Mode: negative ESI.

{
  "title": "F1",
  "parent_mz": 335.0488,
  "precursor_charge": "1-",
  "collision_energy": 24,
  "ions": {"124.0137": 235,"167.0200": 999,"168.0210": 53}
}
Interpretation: Ion formula C10H7N8O6-; adduct and structure open. Observed at 1.4 min.
Peak assignments: m/z 124.0137 C4H2N3O2-; m/z 167.0200 C5H3N4O3-

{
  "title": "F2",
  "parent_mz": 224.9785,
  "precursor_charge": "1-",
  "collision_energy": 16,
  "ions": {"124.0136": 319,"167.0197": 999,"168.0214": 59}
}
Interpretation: No annotation. Observed at 1.5 min.

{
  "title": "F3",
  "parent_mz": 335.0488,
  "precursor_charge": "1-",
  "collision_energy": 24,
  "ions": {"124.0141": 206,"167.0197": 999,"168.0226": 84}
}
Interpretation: Ion formula C10H7N8O6-; adduct and structure open. Observed at 1.6 min.
Peak assignments: m/z 124.0141 C4H2N3O2-; m/z 167.0197 C5H3N4O3-

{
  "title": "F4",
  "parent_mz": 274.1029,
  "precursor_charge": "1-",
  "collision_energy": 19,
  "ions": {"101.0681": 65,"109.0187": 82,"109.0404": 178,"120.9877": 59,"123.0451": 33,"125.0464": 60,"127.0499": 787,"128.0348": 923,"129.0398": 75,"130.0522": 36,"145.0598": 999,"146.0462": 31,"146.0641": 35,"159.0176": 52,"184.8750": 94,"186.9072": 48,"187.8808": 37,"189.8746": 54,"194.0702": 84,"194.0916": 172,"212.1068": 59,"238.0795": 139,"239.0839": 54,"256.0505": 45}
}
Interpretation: Ion formula C10H16N3O6-; adduct and structure open. Likely class: Carboxylic acids and derivatives. Observed at 4.1 min.
Peak assignments: m/z 109.0404 C5H5N2O-; m/z 127.0499 C5H7N2O2-; m/z 128.0348 C5H6NO3-; m/z 145.0598 C5H9N2O3-; m/z 194.0916 C9H12N3O2- loss of CH4O4

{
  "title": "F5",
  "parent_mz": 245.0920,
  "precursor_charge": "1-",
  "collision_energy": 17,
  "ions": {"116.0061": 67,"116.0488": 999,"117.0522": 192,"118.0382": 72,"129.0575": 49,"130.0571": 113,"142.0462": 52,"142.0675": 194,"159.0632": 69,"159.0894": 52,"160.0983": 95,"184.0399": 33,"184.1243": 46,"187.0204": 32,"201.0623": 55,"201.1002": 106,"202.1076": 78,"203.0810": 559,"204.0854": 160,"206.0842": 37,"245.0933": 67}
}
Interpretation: Likely formula C13H14N2O3 ([M-H]-, ion C13H13N2O3-). Likely class: Carboxylic acids and derivatives. Observed at 16.2 min.
Possible structures for C13H14N2O3 [M-H]- (probability): N-Acetyltryptophan, CC(=O)NC(Cc1c[nH]c2ccccc12)C(=O)O: 0.25; something else: 0.75
Peak assignments: m/z 116.0488 C8H6N-; m/z 203.0810 C11H11N2O2- loss of C2H2O; m/z 245.0933 C13H13N2O3- (precursor)

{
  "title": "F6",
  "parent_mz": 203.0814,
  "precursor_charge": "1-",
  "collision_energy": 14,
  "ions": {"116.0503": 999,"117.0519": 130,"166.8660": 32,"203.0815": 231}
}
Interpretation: Ion formula C11H11N2O2-; adduct and structure open. Possibly formed in the source. Observed at 16.2 min.
Peak assignments: m/z 116.0503 C8H6N- loss of C3H5NO2; m/z 203.0815 C11H11N2O2- (precursor)

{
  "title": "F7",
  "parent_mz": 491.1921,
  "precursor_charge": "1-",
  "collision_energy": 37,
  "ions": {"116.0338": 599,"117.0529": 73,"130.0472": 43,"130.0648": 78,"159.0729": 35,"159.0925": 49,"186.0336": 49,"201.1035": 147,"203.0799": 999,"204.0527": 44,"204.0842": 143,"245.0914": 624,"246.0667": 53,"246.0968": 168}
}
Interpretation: Ion formula C26H27N4O6-; adduct and structure open. Likely class: Carboxylic acids and derivatives. This ion alone may not settle the call. Observed at 16.2 min.
Peak assignments: m/z 116.0338 C4H6NO3-; m/z 130.0648 C9H8N-; m/z 203.0799 C11H11N2O2-; m/z 245.0914 C13H13N2O3-

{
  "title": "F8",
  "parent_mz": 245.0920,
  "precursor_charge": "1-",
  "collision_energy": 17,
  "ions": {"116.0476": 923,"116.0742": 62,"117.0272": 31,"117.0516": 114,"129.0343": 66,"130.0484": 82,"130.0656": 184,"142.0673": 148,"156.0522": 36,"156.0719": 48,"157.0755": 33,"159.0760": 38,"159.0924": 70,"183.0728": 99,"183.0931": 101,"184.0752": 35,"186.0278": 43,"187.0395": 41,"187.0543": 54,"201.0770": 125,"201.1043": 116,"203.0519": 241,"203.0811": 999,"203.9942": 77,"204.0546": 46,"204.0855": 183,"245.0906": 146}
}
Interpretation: Likely formula C13H14N2O3 ([M-H]-, ion C13H13N2O3-). Likely class: Carboxylic acids and derivatives. Observed at 16.4 min.
Possible structures for C13H14N2O3 [M-H]- (probability): N-Acetyltryptophan, CC(=O)NC(Cc1c[nH]c2ccccc12)C(=O)O: 0.20; something else: 0.80
Peak assignments: m/z 129.0343 C9H5O-; m/z 130.0656 C9H8N-; m/z 159.0924 C10H11N2- loss of C3H2O3; m/z 187.0395 C11H7O3- loss of C2H6N2; m/z 201.0770 C12H11NO2-•; m/z 203.0811 C11H11N2O2- loss of C2H2O; m/z 245.0906 C13H13N2O3- (precursor)

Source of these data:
Sample origin: Homo sapiens
Acquired on: Agilent 6550 QTOF
Sample: method: HILIC negative mode; material: follicular fluid; fertility status: Control; sample source: Follicular fluid
Dataset: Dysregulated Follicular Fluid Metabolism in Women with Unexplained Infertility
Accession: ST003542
